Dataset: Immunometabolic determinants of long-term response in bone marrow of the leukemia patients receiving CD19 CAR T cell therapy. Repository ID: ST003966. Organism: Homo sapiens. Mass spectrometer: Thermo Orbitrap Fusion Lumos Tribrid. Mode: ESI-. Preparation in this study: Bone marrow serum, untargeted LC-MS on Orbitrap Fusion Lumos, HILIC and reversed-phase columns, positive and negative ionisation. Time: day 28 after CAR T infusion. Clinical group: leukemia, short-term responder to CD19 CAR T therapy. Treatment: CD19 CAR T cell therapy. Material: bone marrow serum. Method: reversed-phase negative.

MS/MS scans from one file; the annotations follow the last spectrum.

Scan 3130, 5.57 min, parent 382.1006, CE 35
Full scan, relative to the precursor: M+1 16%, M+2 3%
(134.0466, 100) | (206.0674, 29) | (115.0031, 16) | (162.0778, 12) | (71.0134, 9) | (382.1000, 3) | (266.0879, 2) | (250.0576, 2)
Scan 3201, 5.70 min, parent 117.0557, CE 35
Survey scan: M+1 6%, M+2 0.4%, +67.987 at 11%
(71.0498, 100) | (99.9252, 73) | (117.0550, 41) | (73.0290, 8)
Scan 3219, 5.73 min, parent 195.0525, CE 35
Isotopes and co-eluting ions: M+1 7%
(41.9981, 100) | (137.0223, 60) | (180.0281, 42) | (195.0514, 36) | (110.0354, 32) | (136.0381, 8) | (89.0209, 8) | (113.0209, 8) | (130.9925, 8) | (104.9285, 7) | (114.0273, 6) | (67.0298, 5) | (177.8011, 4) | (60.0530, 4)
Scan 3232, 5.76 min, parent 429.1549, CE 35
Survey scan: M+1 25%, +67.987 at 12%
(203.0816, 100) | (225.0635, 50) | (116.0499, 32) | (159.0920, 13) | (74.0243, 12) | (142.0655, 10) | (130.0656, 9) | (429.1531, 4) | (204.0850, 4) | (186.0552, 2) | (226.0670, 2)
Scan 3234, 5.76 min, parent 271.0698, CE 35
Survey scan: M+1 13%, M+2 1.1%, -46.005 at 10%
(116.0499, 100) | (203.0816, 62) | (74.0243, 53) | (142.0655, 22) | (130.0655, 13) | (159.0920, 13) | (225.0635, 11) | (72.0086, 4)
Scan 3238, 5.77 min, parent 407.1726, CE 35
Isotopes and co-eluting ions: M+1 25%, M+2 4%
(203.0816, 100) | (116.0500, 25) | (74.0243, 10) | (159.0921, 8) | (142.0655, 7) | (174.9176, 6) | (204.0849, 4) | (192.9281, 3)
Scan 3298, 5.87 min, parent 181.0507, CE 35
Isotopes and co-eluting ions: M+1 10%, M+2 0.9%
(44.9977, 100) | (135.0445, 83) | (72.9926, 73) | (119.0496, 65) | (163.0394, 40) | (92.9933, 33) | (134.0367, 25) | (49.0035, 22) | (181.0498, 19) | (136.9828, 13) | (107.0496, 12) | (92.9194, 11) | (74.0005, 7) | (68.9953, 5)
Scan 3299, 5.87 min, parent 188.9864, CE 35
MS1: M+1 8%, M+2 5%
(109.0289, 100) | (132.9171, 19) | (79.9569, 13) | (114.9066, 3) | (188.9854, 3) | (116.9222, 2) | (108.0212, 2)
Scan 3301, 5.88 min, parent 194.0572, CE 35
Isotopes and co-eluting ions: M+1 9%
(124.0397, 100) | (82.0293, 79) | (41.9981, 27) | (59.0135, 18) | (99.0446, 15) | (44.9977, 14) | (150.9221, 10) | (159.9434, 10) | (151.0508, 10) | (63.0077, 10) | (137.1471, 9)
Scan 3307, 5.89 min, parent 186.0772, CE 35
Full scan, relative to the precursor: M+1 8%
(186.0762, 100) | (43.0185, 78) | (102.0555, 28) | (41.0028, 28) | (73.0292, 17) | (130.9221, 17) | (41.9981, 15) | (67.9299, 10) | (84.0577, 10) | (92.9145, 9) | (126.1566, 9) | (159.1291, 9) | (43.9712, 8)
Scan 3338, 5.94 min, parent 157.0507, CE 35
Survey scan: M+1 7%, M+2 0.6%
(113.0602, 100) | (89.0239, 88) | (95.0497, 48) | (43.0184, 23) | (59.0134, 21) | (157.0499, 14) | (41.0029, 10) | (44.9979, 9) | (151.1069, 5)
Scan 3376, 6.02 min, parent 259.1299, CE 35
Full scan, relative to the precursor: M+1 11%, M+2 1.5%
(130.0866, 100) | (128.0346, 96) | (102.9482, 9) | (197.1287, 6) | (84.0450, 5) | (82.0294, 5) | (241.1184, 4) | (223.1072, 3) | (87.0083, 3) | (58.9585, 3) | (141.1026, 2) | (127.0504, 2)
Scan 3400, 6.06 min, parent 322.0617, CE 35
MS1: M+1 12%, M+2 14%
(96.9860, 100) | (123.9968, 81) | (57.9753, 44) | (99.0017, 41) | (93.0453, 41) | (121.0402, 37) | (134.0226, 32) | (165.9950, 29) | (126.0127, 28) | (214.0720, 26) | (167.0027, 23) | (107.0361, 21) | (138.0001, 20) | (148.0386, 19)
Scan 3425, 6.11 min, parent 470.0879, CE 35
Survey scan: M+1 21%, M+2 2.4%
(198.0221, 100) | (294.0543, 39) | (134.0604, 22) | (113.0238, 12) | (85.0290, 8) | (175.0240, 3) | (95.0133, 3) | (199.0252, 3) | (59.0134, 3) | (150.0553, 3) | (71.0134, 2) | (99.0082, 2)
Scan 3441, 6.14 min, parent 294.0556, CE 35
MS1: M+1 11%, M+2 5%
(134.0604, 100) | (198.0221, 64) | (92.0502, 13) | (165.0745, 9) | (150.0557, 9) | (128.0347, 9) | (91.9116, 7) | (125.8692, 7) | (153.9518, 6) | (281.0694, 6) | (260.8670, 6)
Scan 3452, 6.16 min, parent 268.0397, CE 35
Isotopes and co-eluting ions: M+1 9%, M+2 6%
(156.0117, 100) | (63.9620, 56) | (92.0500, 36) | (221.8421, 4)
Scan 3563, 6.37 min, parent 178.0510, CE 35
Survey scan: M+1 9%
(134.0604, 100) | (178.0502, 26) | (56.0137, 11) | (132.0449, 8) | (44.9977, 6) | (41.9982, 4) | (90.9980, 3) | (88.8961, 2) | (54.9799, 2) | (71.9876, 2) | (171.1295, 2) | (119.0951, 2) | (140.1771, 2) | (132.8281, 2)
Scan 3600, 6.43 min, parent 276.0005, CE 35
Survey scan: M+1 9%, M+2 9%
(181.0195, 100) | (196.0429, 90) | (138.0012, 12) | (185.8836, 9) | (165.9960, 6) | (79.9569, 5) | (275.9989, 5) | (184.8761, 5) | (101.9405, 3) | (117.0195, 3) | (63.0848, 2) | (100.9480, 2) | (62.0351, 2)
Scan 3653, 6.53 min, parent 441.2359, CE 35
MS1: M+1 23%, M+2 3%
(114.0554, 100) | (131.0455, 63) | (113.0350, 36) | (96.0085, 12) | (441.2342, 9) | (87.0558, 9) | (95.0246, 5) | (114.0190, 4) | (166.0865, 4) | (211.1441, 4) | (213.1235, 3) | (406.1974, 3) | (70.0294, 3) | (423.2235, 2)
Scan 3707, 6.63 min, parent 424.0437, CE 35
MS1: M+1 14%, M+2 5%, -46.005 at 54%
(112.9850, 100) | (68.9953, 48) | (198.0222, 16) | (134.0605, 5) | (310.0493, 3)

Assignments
3130 (382.1006): [M-H]-, C14H17N5O8, O=C(O)CC(Nc1ncnc2c1ncn2C1OC(CO)C(O)C1O)C(=O)O, S-N6-succinyladenosine [level 2]. Class: Nucleosides, nucleotides, and analogues > Purine nucleosides.
Peak assignments: m/z 71.0134 C3H3O2-; m/z 115.0031 C4H3O4-; m/z 134.0466 C5H4N5- deprotonated adenine; m/z 162.0778 C7H8N5-; m/z 206.0674 C8H8N5O2-; m/z 250.0576 C9H8N5O4-; m/z 266.0879 C10H12N5O4-; m/z 382.1000 C14H16N5O8- precursor
3201 (117.0557): Ion formula C5H9O3-; adduct and structure open. Confidence 0.99.
Peak assignments: m/z 71.0498 C4H7O- loss of CH2O2; m/z 73.0290 C3H5O2- loss of C2H4O; m/z 117.0550 C5H9O3- precursor
3219 (195.0525): Likely formula C7H8N4O3 ([M-H]-, ion C7H7N4O3-). Likely class: Imidazopyrimidines.
Ranked candidates for C7H8N4O3 [M-H]-: 19% 1,7-dimethyluric acid, Cn1c(=O)[nH]c2[nH]c(=O)n(C)c2c1=O; 8% 1,3-dimethyluric acid, Cn1c(=O)c2[nH]c(=O)[nH]c2n(C)c1=O; 5% 6,8-dihydroxy-3,7-dimethylpurin-2-one, Cn1c(=O)[nH]c(=O)c2c1[nH]c(=O)n2C; 68% other
Peak assignments: m/z 41.9981 CNO-; m/z 67.0298 C3H3N2-; m/z 110.0354 C4H4N3O- loss of C3H3NO2; m/z 137.0223 C5H3N3O2-•; m/z 180.0281 C6H4N4O3-•; m/z 195.0514 C7H7N4O3- precursor
3232 (429.1549): Ion formula C22H22N4NaO4-; adduct and structure open. Another ion of the same compound would help confirm this. Confidence 0.97.
Peak assignments: m/z 74.0243 C2H4NO2-; m/z 116.0499 C8H6N-; m/z 130.0656 C9H8N-; m/z 142.0655 C10H8N-; m/z 159.0920 C10H11N2-; m/z 203.0816 C11H11N2O2-; m/z 225.0635 C11H10N2NaO2-; m/z 429.1531 C22H22N4NaO4- precursor
3234 (271.0698): Ion formula C12H12N2NaO4-; adduct and structure open. Likely class: Indoles and derivatives. Another ion of the same compound would help confirm this.
Peak assignments: m/z 72.0086 C2H2NO2-; m/z 74.0243 C2H4NO2-; m/z 116.0499 C8H6N-; m/z 130.0655 C9H8N-; m/z 142.0655 C10H8N-; m/z 159.0920 C10H11N2-; m/z 203.0816 C11H11N2O2- loss of CHNaO2; m/z 225.0635 C11H10N2NaO2- loss of CH2O2
3238 (407.1726): Ion formula C22H23N4O4-; adduct and structure open. Confidence 0.99.
Peak assignments: m/z 74.0243 C2H4NO2-; m/z 116.0500 C8H6N-; m/z 142.0655 C10H8N-; m/z 159.0921 C10H11N2-; m/z 203.0816 C11H11N2O2-
3298 (181.0507): C9H10O4, [M-H]-: Hydroxyphenyllactic acid or an isomer (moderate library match). O=C(O)C(O)Cc1ccc(O)cc1 Alternative with the same formula: 4-Hydroxyphenyllactic acid (CC(O)(C(=O)O)c1ccc(O)cc1). Class: Phenylpropanoids and polyketides > Phenylpropanoic acids.
Peak assignments: m/z 44.9977 CHO2-; m/z 72.9926 C2HO3-; m/z 107.0496 C7H7O- loss of C2H2O3; m/z 119.0496 C8H7O- loss of CH2O3; m/z 134.0367 C8H6O2-•; m/z 135.0445 C8H7O2- loss of CH2O2; m/z 163.0394 C9H7O3- loss of H2O; m/z 181.0498 C9H9O4- precursor
3299 (188.9864): Likely formula C6H6O5S ([M-H]-, ion C6H5O5S-).
Ranked candidates for C6H6O5S [M-H]-: 23% Pyrocatechol sulfate, O=S(=O)(O)Oc1ccccc1O; 5% Quinol sulfate, O=S(=O)(O)Oc1ccc(O)cc1; 72% other
Peak assignments: m/z 109.0289 C6H5O2- loss of SO3; m/z 188.9854 C6H5O5S- precursor
3301 (194.0572): Likely formula C8H9N3O3 ([M-H]-, ion C8H8N3O3-).
Peak assignments: m/z 41.9981 CNO-; m/z 44.9977 CHO2-; m/z 59.0135 C2H3O2-; m/z 63.0077 CH3O3-; m/z 82.0293 C4H4NO-; m/z 99.0446 C5H7O2- loss of C3HN3O; m/z 124.0397 C6H6NO2- loss of C2H2N2O; m/z 151.0508 C7H7N2O2- loss of HNCO
3307 (186.0772): Likely formula C8H13NO4 ([M-H]-, ion C8H12NO4-). Confidence 0.85.
Peak assignments: m/z 41.0028 C2HO-; m/z 41.9981 CNO-; m/z 43.0185 C2H3O-; m/z 73.0292 C3H5O2-; m/z 102.0555 C4H8NO2- loss of C4H4O2; m/z 186.0762 C8H12NO4- precursor
3338 (157.0507): Likely formula C7H10O4 ([M-H]-, ion C7H9O4-).
Peak assignments: m/z 41.0029 C2HO-; m/z 43.0184 C2H3O-; m/z 44.9979 CHO2-; m/z 59.0134 C2H3O2- loss of C5H6O2; m/z 89.0239 C3H5O3- loss of C4H4O; m/z 95.0497 C6H7O- loss of CH2O3; m/z 113.0602 C6H9O2- loss of CO2; m/z 157.0499 C7H9O4- precursor
3376 (259.1299): gamma-Glutamylleucine, C11H20N2O5, [M-H]-, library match (level 2). SMILES CC(C)CC(NC(=O)CCC(N)C(=O)O)C(=O)O Isomers are not excluded. Class: Organic acids and derivatives > Carboxylic acids and derivatives.
Peak assignments: m/z 82.0294 C4H4NO-; m/z 128.0346 C5H6NO3-; m/z 130.0866 C6H12NO2-; m/z 197.1287 C10H17N2O2- loss of CH2O3; m/z 223.1072 C11H15N2O3- loss of 2 H2O; m/z 241.1184 C11H17N2O4- loss of H2O
3400 (322.0617): Tentative composition C12H12N5O4S-.
Peak assignments: m/z 57.9753 CNS-; m/z 93.0453 C5H5N2-; m/z 96.9860 C3HN2S-; m/z 99.0017 C3H3N2S-; m/z 107.0361 C4H3N4-; m/z 121.0402 C6H5N2O-; m/z 123.9968 C4H2N3S-; m/z 126.0127 C4H4N3S-; m/z 138.0001 C4H2N4S-•; m/z 148.0386 C6H4N4O-•; m/z 167.0027 C5H3N4OS-; m/z 214.0720 C10H8N5O-
3425 (470.0879): Likely formula C18H21N3O10S ([M-H]-, ion C18H20N3O10S-). Likely class: Organooxygen compounds. Confidence 0.99.
Ranked candidates for C18H21N3O10S [M-H]-: 12% CC(=O)Nc1ccc(S(=O)(=O)N(c2cc(C)on2)C2OC(C(=O)O)C(O)C(O)C2O)cc1 (in silico); 88% other
Peak assignments: m/z 85.0290 C4H5O2-; m/z 113.0238 C5H5O3-; m/z 134.0604 C8H8NO-; m/z 198.0221 C8H8NO3S-; m/z 294.0543 C12H12N3O4S-
3441 (294.0556): Ion formula C12H12N3O4S-; adduct and structure open. Likely class: Benzene and substituted derivatives. Confidence 1.00.
Peak assignments: m/z 92.0502 C6H6N-; m/z 128.0347 C5H6NO3-; m/z 134.0604 C8H8NO-; m/z 150.0557 C8H8NO2-; m/z 198.0221 C8H8NO3S- loss of C4H4N2O
3452 (268.0397): Likely formula C10H11N3O4S ([M-H]-, ion C10H10N3O4S-). Likely class: Benzene and substituted derivatives. Confidence 0.99.
Ranked candidates for C10H11N3O4S [M-H]-: 12% 5-Hydroxysulfamethoxazole, Nc1ccc(S(=O)(=O)Nc2cc(CO)on2)cc1; 88% other
Peak assignments: m/z 92.0500 C6H6N-; m/z 156.0117 C6H6NO2S-
3563 (178.0510): Ion formula C9H8NO3-; adduct and structure open. Confidence 1.00.
Peak assignments: m/z 44.9977 CHO2-; m/z 56.0137 C2H2NO-; m/z 132.0449 C8H6NO- loss of CH2O2; m/z 134.0604 C8H8NO- loss of CO2; m/z 178.0502 C9H8NO3- precursor
3600 (276.0005): Likely formula C9H11NO5S2 ([M-H]-, ion C9H10NO5S2-). Likely class: Organic sulfuric acids and derivatives.
Ranked candidates for C9H11NO5S2 [M-H]-: 53% 3-(methylthio)acetaminophen sulfate, CSc1cc(NC(C)=O)ccc1OS(=O)(=O)O; 47% other
Peak assignments: m/z 138.0012 C6H4NOS-; m/z 165.9960 C7H4NO2S-; m/z 181.0195 C8H7NO2S-•; m/z 196.0429 C9H10NO2S- loss of SO3; m/z 275.9989 C9H10NO5S2- precursor
3653 (441.2359): Likely formula C20H34N4O7 ([M-H]-, ion C20H33N4O7-).
Ranked candidates for C20H34N4O7 [M-H]-: 5% CCC(C)C(NC(=O)C(N)CC(=O)O)C(=O)NC(C(=O)N1CCCC1C(=O)O)C(C)C (in silico); 5% CC(C)CC(NC(=O)C(N)CC(=O)O)C(=O)NC(C(=O)N1CCCC1C(=O)O)C(C)C (in silico); 90% other
Peak assignments: m/z 87.0558 C3H7N2O-; m/z 95.0246 C4H3N2O-; m/z 96.0085 C4H2NO2-; m/z 113.0350 C4H5N2O2-; m/z 114.0190 C4H4NO3-; m/z 114.0554 C5H8NO2-; m/z 131.0455 C4H7N2O3-; m/z 166.0865 C9H12NO2-; m/z 441.2342 C20H33N4O7- precursor
3707 (424.0437): Ion formula C14H13F3N3O7S-; adduct and structure open. Likely class: Benzene and substituted derivatives. Another ion of the same compound would help confirm this.
Peak assignments: m/z 68.9953 CF3-; m/z 112.9850 C2F3O2-; m/z 134.0605 C8H8NO-
